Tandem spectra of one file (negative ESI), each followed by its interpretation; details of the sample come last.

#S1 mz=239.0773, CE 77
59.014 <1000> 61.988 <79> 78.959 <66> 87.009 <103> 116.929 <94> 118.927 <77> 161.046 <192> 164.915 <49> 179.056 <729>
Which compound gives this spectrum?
The ion is C8H15O8-. Class: Organooxygen compounds. Elutes at 10.0 min.

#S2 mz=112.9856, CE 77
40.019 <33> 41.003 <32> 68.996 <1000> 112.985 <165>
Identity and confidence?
The ion is C2F3O2-. Possibly formed in the source. Elutes at 10.5 min.

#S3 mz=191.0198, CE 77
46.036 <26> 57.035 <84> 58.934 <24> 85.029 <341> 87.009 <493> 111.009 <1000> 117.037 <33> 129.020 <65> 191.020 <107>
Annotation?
Citric acid, C6H8O7, [M-H]-, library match (level 2). SMILES O=C(O)CC(O)(CC(=O)O)C(=O)O. Elutes at 10.2 min.

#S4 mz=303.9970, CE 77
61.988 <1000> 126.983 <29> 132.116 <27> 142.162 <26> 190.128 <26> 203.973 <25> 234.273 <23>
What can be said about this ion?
Not annotated. Elutes at 10.5 min.

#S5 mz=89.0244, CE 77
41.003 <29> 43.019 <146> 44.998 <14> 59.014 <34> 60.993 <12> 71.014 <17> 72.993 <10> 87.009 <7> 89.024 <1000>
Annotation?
The ion is C3H5O3-. Elutes at 10.3 min.

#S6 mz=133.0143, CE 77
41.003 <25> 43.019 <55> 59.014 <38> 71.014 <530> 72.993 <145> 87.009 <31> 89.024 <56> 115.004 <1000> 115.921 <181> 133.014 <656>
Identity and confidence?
[M-H]- of Malic acid (C4H6O5); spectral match. O=C(O)CC(O)C(=O)O. Elutes at 10.1 min.

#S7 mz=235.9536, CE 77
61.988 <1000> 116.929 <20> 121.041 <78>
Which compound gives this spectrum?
Unassigned. Elutes at 10.5 min.

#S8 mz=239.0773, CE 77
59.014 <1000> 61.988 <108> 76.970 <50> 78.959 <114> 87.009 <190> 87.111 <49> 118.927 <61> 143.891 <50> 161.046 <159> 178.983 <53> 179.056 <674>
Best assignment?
The ion is C8H15O8-. Elutes at 9.9 min.

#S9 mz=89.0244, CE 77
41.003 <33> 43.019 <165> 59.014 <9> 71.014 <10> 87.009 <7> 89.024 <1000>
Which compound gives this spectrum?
The ion is C3H5O3-. Elutes at 9.9 min.

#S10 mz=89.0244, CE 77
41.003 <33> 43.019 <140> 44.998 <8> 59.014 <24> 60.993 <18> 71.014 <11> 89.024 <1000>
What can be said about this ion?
The ion is C3H5O3-. Elutes at 10.2 min.

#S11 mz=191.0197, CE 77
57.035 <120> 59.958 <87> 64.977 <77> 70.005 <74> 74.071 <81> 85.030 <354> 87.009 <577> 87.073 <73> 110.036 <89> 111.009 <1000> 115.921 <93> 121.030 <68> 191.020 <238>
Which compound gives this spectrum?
[M-H]- of C6H8O7: Citric acid, O=C(O)CC(O)(CC(=O)O)C(=O)O. Elutes at 10.3 min.
Possible structures for C6H8O7 [M-H]- (probability): 0.91 Citric acid, O=C(O)CC(O)(CC(=O)O)C(=O)O | 0.09 not listed

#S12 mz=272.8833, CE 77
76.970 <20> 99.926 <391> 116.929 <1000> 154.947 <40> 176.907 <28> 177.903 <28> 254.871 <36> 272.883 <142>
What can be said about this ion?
No confident match or formula. Elutes at 10.1 min.

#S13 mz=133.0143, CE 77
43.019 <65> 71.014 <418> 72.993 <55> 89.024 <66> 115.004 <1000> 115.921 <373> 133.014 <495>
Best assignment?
Malic acid, C4H6O5, [M-H]-, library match (level 2). SMILES O=C(O)CC(O)C(=O)O. Elutes at 10.3 min.

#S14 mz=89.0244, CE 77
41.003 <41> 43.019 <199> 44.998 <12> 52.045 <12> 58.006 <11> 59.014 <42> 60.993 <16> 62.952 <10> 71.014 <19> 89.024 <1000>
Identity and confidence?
The ion is C3H5O3-. Elutes at 10.4 min.

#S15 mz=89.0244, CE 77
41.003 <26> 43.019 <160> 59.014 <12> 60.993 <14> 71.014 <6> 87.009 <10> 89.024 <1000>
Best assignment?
The ion is C3H5O3-. Elutes at 10.1 min.

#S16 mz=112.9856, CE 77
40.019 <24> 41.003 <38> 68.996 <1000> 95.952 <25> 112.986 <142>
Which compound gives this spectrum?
The ion is C2F3O2-. Class: Carboxylic acids and derivatives. Possibly formed in the source. Elutes at 10.3 min.

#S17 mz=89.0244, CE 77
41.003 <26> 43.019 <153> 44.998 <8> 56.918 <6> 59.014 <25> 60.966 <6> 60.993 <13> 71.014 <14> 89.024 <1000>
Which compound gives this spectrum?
The ion is C3H5O3-. Elutes at 10.3 min.

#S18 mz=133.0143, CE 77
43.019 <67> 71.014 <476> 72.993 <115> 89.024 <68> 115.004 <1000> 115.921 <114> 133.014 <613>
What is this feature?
Neutral formula C4H6O5 ([M-H]-); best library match Malic acid, SMILES O=C(O)CC(O)C(=O)O. Belongs to Organic acids and derivatives > Hydroxy acids and derivatives. Elutes at 10.0 min.

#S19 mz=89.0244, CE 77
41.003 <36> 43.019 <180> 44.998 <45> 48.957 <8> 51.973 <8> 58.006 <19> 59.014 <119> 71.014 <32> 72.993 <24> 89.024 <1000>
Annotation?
The ion is C3H5O3-. Class: Organooxygen compounds. Elutes at 10.5 min.

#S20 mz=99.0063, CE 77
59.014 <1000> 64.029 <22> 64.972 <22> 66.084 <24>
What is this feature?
No confident match or formula. Elutes at 10.0 min.

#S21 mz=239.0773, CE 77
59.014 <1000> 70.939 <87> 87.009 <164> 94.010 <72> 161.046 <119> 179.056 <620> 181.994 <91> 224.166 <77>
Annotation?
The ion is C8H15O8-. Class: Organooxygen compounds. Elutes at 10.2 min.

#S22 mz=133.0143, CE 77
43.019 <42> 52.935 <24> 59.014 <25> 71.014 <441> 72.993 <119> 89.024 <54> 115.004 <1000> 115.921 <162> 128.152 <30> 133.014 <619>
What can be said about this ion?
[M-H]-, C4H6O5, O=C(O)CC(O)C(=O)O, Malic acid [level 2]. Belongs to Hydroxy acids and derivatives. Elutes at 10.2 min.

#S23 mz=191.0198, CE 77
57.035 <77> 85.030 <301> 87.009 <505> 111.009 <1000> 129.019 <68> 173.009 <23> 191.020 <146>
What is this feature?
[M-H]- of Citric acid (C6H8O7); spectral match. O=C(O)CC(O)(CC(=O)O)C(=O)O. Elutes at 9.9 min.

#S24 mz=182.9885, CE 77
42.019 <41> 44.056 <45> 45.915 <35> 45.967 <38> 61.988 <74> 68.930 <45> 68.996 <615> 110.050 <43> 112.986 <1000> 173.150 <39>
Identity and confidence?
The ion is C3HF6O2-. Class: Organooxygen compounds. Elutes at 10.5 min.

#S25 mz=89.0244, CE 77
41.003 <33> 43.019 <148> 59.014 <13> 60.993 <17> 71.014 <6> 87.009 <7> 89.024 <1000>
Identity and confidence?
The ion is C3H5O3-. Elutes at 10.1 min.

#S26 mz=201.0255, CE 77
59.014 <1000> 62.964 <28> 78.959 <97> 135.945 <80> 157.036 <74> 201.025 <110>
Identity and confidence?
No annotation. Elutes at 9.9 min.

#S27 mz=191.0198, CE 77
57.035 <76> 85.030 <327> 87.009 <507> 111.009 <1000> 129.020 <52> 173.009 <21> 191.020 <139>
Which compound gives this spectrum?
C6H8O7, seen as [M-H]-. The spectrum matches Citric acid, OC(=O)CC(O)(CC(=O)O)C(=O)O (MSI level 2). Class: Organic acids and derivatives > Carboxylic acids and derivatives. Elutes at 10.0 min.

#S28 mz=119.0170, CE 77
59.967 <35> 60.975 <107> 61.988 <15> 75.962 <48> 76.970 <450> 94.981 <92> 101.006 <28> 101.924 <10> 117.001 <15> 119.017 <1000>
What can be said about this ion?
Best ion formula, uncertain: C4H7O2S-. Class: Sulfonyls. Elutes at 10.5 min.

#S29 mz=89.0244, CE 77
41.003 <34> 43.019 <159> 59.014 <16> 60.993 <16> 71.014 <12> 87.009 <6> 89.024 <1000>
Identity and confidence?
The ion is C3H5O3-. Elutes at 10.0 min.

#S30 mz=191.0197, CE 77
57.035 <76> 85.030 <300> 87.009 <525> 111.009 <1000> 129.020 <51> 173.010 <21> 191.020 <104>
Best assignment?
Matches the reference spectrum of Citric acid. Formula C6H8O7, ion [M-H]-, structure C(O)(CC(=O)O)(CC(=O)O)C(=O)O. Elutes at 10.1 min.

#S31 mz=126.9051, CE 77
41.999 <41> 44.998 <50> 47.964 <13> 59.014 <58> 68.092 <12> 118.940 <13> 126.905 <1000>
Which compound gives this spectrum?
Not annotated. Elutes at 9.9 min.

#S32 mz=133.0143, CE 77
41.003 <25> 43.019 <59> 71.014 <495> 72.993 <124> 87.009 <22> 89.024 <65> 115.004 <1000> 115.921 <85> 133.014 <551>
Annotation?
Level 2: Malic acid | C4H6O5 | [M-H]- | O=C(O)CC(O)C(=O)O. Elutes at 10.0 min.

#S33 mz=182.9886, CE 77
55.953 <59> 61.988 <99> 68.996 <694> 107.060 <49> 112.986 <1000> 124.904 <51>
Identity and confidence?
The ion is C3HF6O2-. Class: Organooxygen compounds. Elutes at 10.4 min.

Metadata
Source: Mus musculus
Instrument: Thermo orbitrap exploris 240
This injection: treatment: 13C-labelled BCAA (Leu, Ile, Val) tracer; genotype: control (empty vector); time: 24 h; material: differentiated brown adipocytes; chromatography: HILIC; ACQUITY UPLC BEH Amide (100 × 2.1mm, 1.7um); Cell
Project: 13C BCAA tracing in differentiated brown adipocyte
